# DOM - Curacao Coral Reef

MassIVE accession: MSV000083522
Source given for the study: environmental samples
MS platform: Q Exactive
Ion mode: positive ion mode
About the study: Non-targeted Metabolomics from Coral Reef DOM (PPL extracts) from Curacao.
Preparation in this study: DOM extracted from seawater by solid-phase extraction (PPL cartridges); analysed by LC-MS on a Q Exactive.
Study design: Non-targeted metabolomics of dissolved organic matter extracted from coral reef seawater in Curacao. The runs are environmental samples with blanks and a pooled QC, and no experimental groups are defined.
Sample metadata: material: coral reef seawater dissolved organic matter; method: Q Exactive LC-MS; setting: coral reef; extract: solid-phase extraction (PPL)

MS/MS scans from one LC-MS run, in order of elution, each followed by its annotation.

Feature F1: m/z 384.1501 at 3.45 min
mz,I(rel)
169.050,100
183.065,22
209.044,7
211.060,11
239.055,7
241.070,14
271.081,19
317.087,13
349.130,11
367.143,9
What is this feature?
Ion C14H26NO11+, likely [M+NH4]+ of C14H22O11; structure open. (p = 0.95).
Assigned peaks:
  317.087: C13H17O9+ (loss of CH9NO2)
  271.081: C12H15O7+
  241.070: C11H13O6+
  239.055: C11H11O6+
  211.060: C10H11O5+
  209.044: C10H9O5+
  183.065: C9H11O4+
  169.050: C8H9O4+

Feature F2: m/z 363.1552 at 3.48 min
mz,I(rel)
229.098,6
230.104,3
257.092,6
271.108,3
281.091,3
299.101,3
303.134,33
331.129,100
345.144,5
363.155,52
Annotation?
Ion C18H23N2O6+, likely [M+H]+ of C18H22N2O6; structure open. (p = 0.98).
Assigned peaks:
  363.155: precursor
  345.144: C18H21N2O5+ (loss of H2O)
  331.129: C17H19N2O5+ (loss of CH4O)
  303.134: C16H19N2O4+ (loss of C2H4O2)
  257.092: C14H13N2O3+

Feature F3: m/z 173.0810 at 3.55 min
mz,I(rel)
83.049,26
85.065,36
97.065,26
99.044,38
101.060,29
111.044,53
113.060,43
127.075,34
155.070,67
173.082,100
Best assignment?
Composition C8H13O4+; not identified further. (p = 0.99).
Assigned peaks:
  173.082: precursor
  155.070: C8H11O3+ (loss of H2O)
  127.075: C7H11O2+ (loss of CH2O2)
  113.060: C6H9O2+ (loss of C2H4O2)
  111.044: C6H7O2+ (loss of C2H6O2)
  101.060: C5H9O2+ (loss of C3H4O2)
  99.044: C5H7O2+ (loss of C3H6O2)
  97.065: C6H9O+ (loss of C2H4O3)
  85.065: C5H9O+ (loss of C3H4O3)
  83.049: C5H7O+ (loss of C3H6O3)
